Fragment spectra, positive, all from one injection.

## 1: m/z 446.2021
69.034 14 C4H5O+
70.066 8 C4H8N+
72.081 8 C4H10N+
81.034 6 C5H5O+
84.081 6 C5H10N+
85.029 31 C4H5O2+
86.097 11 C5H12N+
105.070 77 C8H9+
106.074 6
127.039 13 C6H7O3+
129.102 11
134.097 33 C9H12N+
145.050 5 C6H9O4+
248.129 22 C14H18NO3+ loss of C6H14O7
266.139 100 C14H20NO4+ loss of C6H12O6
267.143 20
428.193 74 C20H30NO9+ loss of H2O
429.195 20
446.204 41 C20H32NO10+ precursor
Result: Composition C20H32NO10+; not identified further. Likely class: Organooxygen compounds. Estimated probability 1.00. Observed at 3.9 min.

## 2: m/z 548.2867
56.050 3 C3H6N+
60.056 3
61.011 3 C2H5S+
70.066 20 C4H8N+
84.045 6 C4H6NO+
85.029 3 C4H5O2+
86.097 19 C5H12N+
102.055 3 C4H8NO2+
104.054 20 C4H10NS+
112.087 2 C5H10N3+
115.087 5 C5H11N2O+
116.071 15 C5H10NO2+
158.093 7 C6H12N3O2+
172.116 14 C9H18NS+
175.120 25 C6H15N4O2+
215.140 3 C10H19N2O3+
217.138 26 C10H21N2OS+
226.120 2 C10H16N3O3+
227.102 3
245.134 3
269.126 6 C11H17N4O4+
548.288 100 C22H42N7O7S+ precursor
Result: C22H42N7O7S+; most likely C22H41N7O7S as [M+H]+. No structure assigned. Likely class: Polypeptides. Estimated probability 0.98. Observed at 3.9 min.

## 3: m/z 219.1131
90.056 8 C3H8NO2+ loss of C9H7N
94.066 28 C6H8N+ loss of C6H7NO2
118.066 5 C8H8N+ loss of C4H7NO2
132.081 7 C9H10N+ loss of C3H5NO2
134.097 8 C9H12N+ loss of C3H3NO2
143.073 15 C10H9N+•
146.097 8 C10H12N+ loss of C2H3NO2
147.091 5 C9H11N2+ loss of C3H4O2
158.097 60 C11H12N+ loss of CH3NO2
159.091 5
159.100 6
160.076 5 C10H10NO+ loss of C2H5NO
160.100 11 C10H12N2+•
173.108 17 C11H13N2+ loss of CH2O2
174.055 7 C10H8NO2+ loss of C2H7N
175.123 100 C11H15N2+ loss of CO2
176.127 14
192.066 9
202.084 6
203.143 8
205.160 5
219.113 44 C12H15N2O2+ precursor
Result: Composition C12H15N2O2+; not identified further. Estimated probability 0.99. Observed at 3.9 min.

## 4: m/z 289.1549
79.055 4 C6H7+
86.061 9 C4H8NO+
105.070 100 C8H9+ loss of C8H12N2O3
106.074 10
169.050 6
197.081 6
199.123 4 C13H15N2+ loss of C3H6O3
289.155 53 C16H21N2O3+ precursor
Result: Composition C16H21N2O3+; not identified further. Estimated probability 0.99. Observed at 3.9 min.

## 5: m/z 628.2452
85.029 48 C4H5O2+
91.040 7 C3H7O3+
97.029 6 C5H5O2+
107.050 100 C7H7O+
108.053 9
127.039 19 C6H7O3+
145.050 30 C6H9O4+
163.060 75 C6H11O5+
197.129 6
325.114 43 C12H21O10+
326.116 7
487.163 6
Result: C25H42NO17+; most likely C25H38O17 as [M+NH4]+. No structure assigned. Likely class: Organooxygen compounds. Estimated probability 0.99. Observed at 3.9 min.

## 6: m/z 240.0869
80.050 100 C5H6N+ loss of C6H8O5
81.034 20 C5H5O+ loss of C6H9NO4
93.037 45
96.045 61 C5H6NO+ loss of C6H8O4
97.029 59 C5H5O2+ loss of C6H9NO3
105.070 24 C8H9+ loss of C3H5NO5
126.056 23 C6H8NO2+ loss of C5H6O3
127.039 20 C6H7O3+ loss of C5H7NO2
134.060 29 C8H8NO+ loss of C3H6O4
136.040 44 C7H6NO2+ loss of C4H8O3
148.076 32 C9H10NO+ loss of C2H4O4
152.071 35 C8H10NO2+ loss of C3H4O3
164.071 55 C9H10NO2+ loss of C2H4O3
176.071 56 C10H10NO2+ loss of CH2O2 + H2O
178.050 39 C9H8NO3+ loss of C2H6O2
182.118 21
192.066 30 C10H10NO3+ loss of CH4O2
194.082 21 C10H12NO3+ loss of CH2O2
204.066 29 C11H10NO3+ loss of 2 H2O
222.077 22 C11H12NO4+ loss of H2O
223.074 17
240.085 30 C11H14NO5+ precursor
Result: Composition C11H14NO5+; not identified further. Estimated probability 1.00. Observed at 3.9 min.
Possible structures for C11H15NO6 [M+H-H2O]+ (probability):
O=Cc1cccn1C1OC(CO)C(O)C(O)C1O (in silico) 0.10
OCC1OC(O)C(N=Cc2ccco2)C(O)C1O 0.06
something else 0.84

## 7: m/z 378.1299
83.061 5 C4H7N2+
84.081 5 C5H10N+
95.061 5 C5H7N2+
107.050 10 C7H7O+
110.072 100 C5H8N3+
111.056 14 C5H7N2O+
111.075 5
156.077 26 C6H10N3O2+
332.125 8 C16H18N3O5+ loss of CH2O2
360.120 4 C17H18N3O6+ loss of H2O
378.130 53 C17H20N3O7+ precursor
Result: C17H20N3O7+; most likely C17H19N3O7 as [M+H]+. No structure assigned. Likely class: Carboxylic acids and derivatives. Estimated probability 1.00. Observed at 4.0 min.
Possible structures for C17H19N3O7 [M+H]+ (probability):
O=C(CC(O)(Cc1ccc(O)cc1)C(=O)O)NC(Cc1cnc[nH]1)C(=O)O (in silico) 0.06
O=C(O)CC(O)(Cc1ccc(O)cc1)C(=O)NC(Cc1cnc[nH]1)C(=O)O (in silico) 0.04
something else 0.90

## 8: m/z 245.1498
84.081 60 C5H10N+ loss of C6H11NO4
85.085 4
110.084 4
120.081 7 C8H10N+ loss of C3H11NO4
125.108 25 C7H13N2+ loss of C4H8O4
126.092 100 C7H12NO+ loss of C4H9NO3
127.095 11
128.082 5
140.107 11 C8H14NO+ loss of C3H7NO3
186.113 9 C9H16NO3+ loss of C2H5NO
189.124 12 C8H17N2O3+ loss of C3H4O
227.139 7 C11H19N2O3+ loss of H2O
Result: C11H21N2O4+; most likely C11H20N2O4 as [M+H]+. No structure assigned. Likely class: Carboxylic acids and derivatives. Estimated probability 0.98. Observed at 4.0 min.
Possible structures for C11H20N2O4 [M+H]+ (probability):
CCC(=O)NC(CCCCNC(C)=O)C(=O)O (in silico) 0.12
something else 0.88

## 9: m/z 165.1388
67.055 14 C5H7+ loss of C5H10N2
69.034 19
71.050 13
79.055 26 C6H7+ loss of C4H10N2
81.034 13
81.071 17 C6H9+ loss of C4H8N2
84.081 16 C5H10N+ loss of C5H7N
91.055 19 C7H7+ loss of C3H10N2
93.071 20 C7H9+ loss of C3H8N2
95.050 16
105.071 13 C8H9+ loss of C2H8N2
107.050 19
109.077 13 C6H9N2+ loss of C4H8
119.086 19 C9H11+ loss of CH6N2
120.081 83 C8H10N+ loss of C2H7N
138.055 15
138.092 30
147.092 13
148.076 25
148.112 81 C10H14N+ loss of NH3
149.116 13
165.139 100 C10H17N2+ precursor
Result: C10H17N2+; most likely C10H16N2 as [M+H]+. No structure assigned. Estimated probability 0.91. Observed at 4.0 min.

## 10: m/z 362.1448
69.034 17 C4H5O+
70.066 12
81.034 6 C5H5O+
81.045 7
85.029 100 C4H5O2+
86.097 8
91.055 57 C7H7+
97.029 25 C5H5O2+
107.050 32 C7H7O+
119.049 22 C8H7O+
123.044 18 C7H7O2+
127.039 29 C6H7O3+
137.060 39 C8H9O2+
145.050 37 C6H9O4+
148.112 8
165.055 34 C9H9O3+ loss of C6H15NO6
183.066 12 C9H11O4+ loss of C6H13NO5
230.081 19
249.076 7 C13H13O5+ loss of C2H11NO4
256.093 13
291.088 6 C15H15O6+ loss of H9NO3
315.135 7
Result: Composition C15H24NO9+; not identified further. Estimated probability 1.00. Observed at 4.0 min.

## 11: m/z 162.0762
57.034 8 C3H5O+ loss of C3H7NO3
58.030 19 C2H4NO+ loss of C4H8O3
60.045 49 C2H6NO+ loss of C4H6O3
61.029 12 C2H5O2+ loss of C4H7NO2
69.034 34 C4H5O+ loss of C2H7NO3
73.029 8 C3H5O2+ loss of C3H7NO2
81.034 14 C5H5O+ loss of CH7NO3
84.045 14 C4H6NO+ loss of C2H6O3
85.029 90 C4H5O2+ loss of C2H7NO2
86.024 35 C3H4NO2+ loss of C3H8O2
97.029 26 C5H5O2+ loss of CH7NO2
98.061 25 C5H8NO+ loss of CH2O2 + H2O
99.045 12 C5H7O2+ loss of CH5NO2
116.071 26 C5H10NO2+ loss of CH2O2
117.055 15 C5H9O3+ loss of CH3NO
126.055 29 C6H8NO2+ loss of 2 H2O
127.039 16 C6H7O3+ loss of H2O + NH3
131.050 13
135.081 8
144.066 100 C6H10NO3+ loss of H2O
145.069 10
162.077 47 C6H12NO4+ precursor
Result: Composition C6H12NO4+; not identified further. Estimated probability 1.00. Observed at 4.0 min.
Possible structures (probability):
2-amino-3,4,5,6-tetrahydroxyhexanal, NC(C=O)C(O)C(O)C(O)CO as [M+H-H2O]+ 0.11
Glucosamine, NC1C(O)OC(CO)C(O)C1O as [M+H-H2O]+ 0.05
3-amino-2,3-dideoxy-scyllo-inosose, NC1CC(=O)C(O)C(O)C1O as [M+H]+ 0.03
something else 0.81

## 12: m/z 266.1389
105.070 100 C8H9+ loss of C6H11NO4
106.074 10
134.097 25 C9H12N+ loss of C5H8O4
193.050 5 C10H9O4+ loss of C4H11N
248.130 12 C14H18NO3+ loss of H2O
249.126 5
266.139 93 C14H20NO4+ precursor
Result: Composition C14H20NO4+; not identified further. Estimated probability 1.00. Observed at 4.0 min.

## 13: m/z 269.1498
81.034 2 C5H5O+ loss of C8H16N2O3
85.029 4 C4H5O2+ loss of C9H16N2O2
87.045 18 C4H7O2+ loss of C9H14N2O2
97.077 32 C5H9N2+ loss of C8H12O4
98.080 2
105.071 3 C8H9+ loss of C5H12N2O4
107.050 10 C7H7O+ loss of C6H14N2O3
108.045 2 C6H6NO+ loss of C7H15NO3
110.060 2 C6H8NO+ loss of C7H13NO3
124.076 2 C7H10NO+ loss of C6H11NO3
126.055 4 C6H8NO2+ loss of C7H13NO2
128.071 3 C6H10NO2+ loss of C7H11NO2
136.076 3 C8H10NO+ loss of C5H11NO3
137.060 2 C8H9O2+ loss of C5H12N2O2
145.050 2 C6H9O4+ loss of C7H12N2
164.071 2 C9H10NO2+ loss of C4H11NO2
180.066 2 C9H10NO3+ loss of C4H11NO
183.113 23 C9H15N2O2+ loss of C4H6O2
184.116 2
224.093 3 C11H14NO4+ loss of C2H7N
252.087 7
269.150 100 C13H21N2O4+ precursor
Result: Tentative composition C13H21N2O4+. Estimated probability 0.65. Observed at 4.0 min.

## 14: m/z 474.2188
69.034 46 C4H5O+
70.066 10
81.034 37 C5H5O+
85.029 88 C4H5O2+
86.097 11
97.029 29 C5H5O2+
99.045 14 C5H7O2+
109.029 72 C6H5O2+
127.039 51 C6H7O3+
137.023 12 C7H5O3+
145.050 78 C6H9O4+
173.045 16 C7H9O5+
187.061 80 C8H11O5+
205.071 100 C8H13O6+
206.074 13
277.129 10 C12H21O7+ loss of C6H15NO6
295.092 11
331.103 40
332.105 9
349.113 22
367.125 21
368.128 7
Result: C18H36NO13+; most likely C18H32O13 as [M+NH4]+. No structure assigned. Likely class: Organooxygen compounds. Estimated probability 0.97. Observed at 4.0 min.

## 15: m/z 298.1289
70.066 22 C4H8N+
84.081 15 C5H10N+
87.045 30 C4H7O2+
107.050 14 C7H7O+ loss of C7H13NO5
114.962 14
121.065 22 C8H9O+ loss of C6H11NO5
130.939 57
136.076 100 C8H10NO+ loss of C6H10O5
137.060 26 C8H9O2+ loss of C6H11NO4
150.092 23 C9H12NO+ loss of C5H8O5
166.087 14 C9H12NO2+ loss of C5H8O4
178.087 82 C10H12NO2+ loss of C4H8O4
182.081 17 C9H12NO3+ loss of C5H8O3
187.001 66
202.086 16 C12H12NO2+ loss of C2H8O4
220.098 40 C12H14NO3+ loss of C2H6O3
238.108 32 C12H16NO4+ loss of C2H4O2
252.088 36 C12H14NO5+ loss of C2H6O
262.109 36 C14H16NO4+ loss of 2 H2O
280.118 23
282.097 19
298.129 56 C14H20NO6+ precursor
Result: Composition C14H20NO6+; not identified further. Estimated probability 0.98. Observed at 4.1 min.
Possible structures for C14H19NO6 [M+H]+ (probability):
COc1ccc(C=NC2C(O)OC(CO)C(O)C2O)cc1 0.12
something else 0.88

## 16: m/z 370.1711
70.066 38
81.070 9 C6H9+
84.081 17
85.029 11 C4H5O2+
86.097 22
107.050 35 C7H7O+
109.065 26 C7H9O+
111.045 5 C6H7O2+
127.039 11 C6H7O3+
127.076 6 C7H11O2+
129.102 14
137.060 100 C8H9O2+
138.063 5
155.070 34 C8H11O3+
156.077 5
173.081 85 C8H13O4+ loss of C6H15NO6
174.084 5
187.108 14
191.092 63 C8H15O5+ loss of C6H13NO5
247.071 18
352.139 11
353.115 14
Result: Composition C14H28NO10+; not identified further. Estimated probability 0.99. Observed at 4.1 min.

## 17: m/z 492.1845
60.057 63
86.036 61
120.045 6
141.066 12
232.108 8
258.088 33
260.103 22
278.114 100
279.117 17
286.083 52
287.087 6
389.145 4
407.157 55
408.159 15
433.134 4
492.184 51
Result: No confident match or formula. Observed at 4.1 min.

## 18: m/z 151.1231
69.071 5 C5H9+ loss of C4H6N2
80.050 2 C5H6N+ loss of C4H9N
94.066 5 C6H8N+ loss of C3H7N
96.081 60 C6H10N+ loss of C3H5N
106.066 3 C7H8N+ loss of C2H7N
108.045 5
124.076 16
151.123 100 C9H15N2+ precursor
Result: Composition C9H15N2+; not identified further. Estimated probability 0.98. Observed at 4.1 min.

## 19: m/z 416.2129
61.029 8 C2H5O2+
69.034 13 C4H5O+
81.034 7 C5H5O+
85.029 100 C4H5O2+
97.029 21 C5H5O2+
109.029 9 C6H5O2+
127.039 31 C6H7O3+
145.050 56 C6H9O4+
148.112 81
163.061 26 C6H11O5+
175.123 15
176.107 14 C11H14NO+
237.135 20 C10H21O6+ loss of C6H13NO5
249.124 15
267.135 6
315.133 7
325.113 7
333.145 9
345.146 6
363.156 12
381.166 22
399.178 22
Result: Composition C16H34NO11+; not identified further. Estimated probability 0.99. Observed at 4.1 min.

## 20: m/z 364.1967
69.071 48 C5H9+
70.066 16
81.034 8 C5H5O+
84.081 21
85.029 20 C4H5O2+
93.070 18 C7H9+
98.061 6
98.097 7
107.050 22 C7H7O+
121.102 31 C9H13+
122.060 6
127.039 8 C6H7O3+
167.070 24 C9H11O3+ loss of C7H19NO5
167.107 100 C10H15O2+ loss of C6H15NO6
168.110 8
185.118 19 C10H17O3+ loss of C6H13NO5
215.140 8
241.082 18
259.094 29
281.150 12
318.217 13
321.112 7
Result: Composition C16H30NO8+; not identified further. Estimated probability 0.99. Observed at 4.1 min.

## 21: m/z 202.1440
60.082 7 C3H10N+ loss of C7H10O3
69.034 6 C4H5O+ loss of C6H15NO2
70.066 6 C4H8N+ loss of C6H12O3
81.070 13 C6H9+ loss of C4H11NO3
86.061 49 C4H8NO+ loss of C6H12O2
86.097 15 C5H12N+ loss of C5H8O3
87.045 59 C4H7O2+ loss of C6H13NO
88.076 5 C4H10NO+ loss of C6H10O2
97.029 9 C5H5O2+ loss of C5H15NO
98.061 12 C5H8NO+ loss of C5H12O2
100.076 6 C5H10NO+ loss of C5H10O2
112.076 12 C6H10NO+ loss of C4H10O2
116.107 16 C6H14NO+ loss of C4H6O2
125.024 7
125.060 5 C7H9O2+ loss of C3H11NO
128.071 7 C6H10NO2+ loss of C4H10O
142.087 13 C7H12NO2+ loss of C3H8O
156.102 11 C8H14NO2+ loss of C2H6O
184.099 6
184.134 100 C10H18NO2+ loss of H2O
185.137 18
202.144 39 C10H20NO3+ precursor
Result: C10H20NO3+; most likely C10H19NO3 as [M+H]+. No structure assigned. Estimated probability 0.82. Observed at 4.1 min.

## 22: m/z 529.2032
69.034 24 C4H5O+
81.034 19 C5H5O+
85.029 73 C4H5O2+
86.097 34 C5H12N+
97.029 27 C5H5O2+
109.029 19 C6H5O2+
127.039 35 C6H7O3+
129.102 21 C6H13N2O+
130.066 34 C9H8N+
144.081 37 C10H10N+
146.061 37 C9H8NO+
156.081 37 C11H10N+
168.081 22 C12H10N+
183.092 21 C12H11N2+
187.060 30 C8H11O5+
188.072 40 C11H10NO2+
205.071 24 C8H13O6+
229.097 100 C13H13N2O2+
331.131 20 C17H19N2O5+ loss of C6H14O7
349.141 53 C17H21N2O6+ loss of C6H12O6
511.194 76 C23H31N2O11+ loss of H2O
512.194 25
Result: C23H33N2O12+; most likely C23H32N2O12 as [M+H]+. No structure assigned. Estimated probability 0.97. Observed at 4.1 min.

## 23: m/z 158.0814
70.066 32 C4H8N+ loss of C3H4O3
71.050 27 C4H7O+ loss of C3H5NO2
71.086 4 C5H11+ loss of C2HNO3
72.045 5 C3H6NO+ loss of C4H6O2
72.082 9 C4H10N+ loss of C3H2O3
86.061 55 C4H8NO+ loss of C3H4O2
87.069 56
88.076 23 C4H10NO+ loss of C3H2O2
96.081 6 C6H10N+ loss of CH2O3
98.061 8 C5H8NO+ loss of C2H4O2
98.097 100
99.100 9
112.076 20 C6H10NO+ loss of CH2O2
122.097 7
140.071 5 C7H10NO2+ loss of H2O
140.107 38
141.111 4
158.082 11 C7H12NO3+ precursor
Result: Composition C7H12NO3+; not identified further. Estimated probability 1.00. Observed at 4.1 min.

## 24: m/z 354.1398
59.050 15 C3H7O+
69.034 24 C4H5O+
81.034 25 C5H5O+
84.081 17
85.029 100 C4H5O2+
87.008 25 C3H3O3+
97.029 45 C5H5O2+
99.044 19 C5H7O2+
103.076 43 C5H11O2+
105.019 71 C3H5O4+
107.049 20 C7H7O+
109.029 43 C6H5O2+
127.039 98 C6H7O3+
134.097 13
145.050 39 C6H9O4+
147.059 53
159.029 23 C6H7O5+ loss of C7H17NO5
201.066 30
224.089 35
231.051 44
249.061 20
337.140 14
Result: C13H24NO10+; most likely C13H20O10 as [M+NH4]+. No structure assigned. Estimated probability 0.97. Observed at 4.1 min.

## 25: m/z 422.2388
55.055 8 C4H7+
83.050 24 C5H7O+
84.081 6
85.029 7 C4H5O2+
86.097 5
97.029 4 C5H5O2+
99.045 7 C5H7O2+
107.050 7 C7H7O+
107.086 5 C8H11+
109.102 5 C8H13+
123.081 9 C8H11O+
125.096 5 C8H13O+
149.097 7 C10H13O+
189.128 4 C13H17O+
207.138 10 C13H19O2+
225.149 100 C13H21O3+ loss of C6H15NO6
226.152 14
243.134 5
339.159 8
387.171 6
404.186 8
405.185 5
Result: C19H36NO9+; most likely C19H32O9 as [M+NH4]+. No structure assigned. Estimated probability 0.91. Observed at 4.1 min.

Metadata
Organism or sample type: Cyrtopodium glutiniferum
MS platform: Q Exactive Plus
Preparation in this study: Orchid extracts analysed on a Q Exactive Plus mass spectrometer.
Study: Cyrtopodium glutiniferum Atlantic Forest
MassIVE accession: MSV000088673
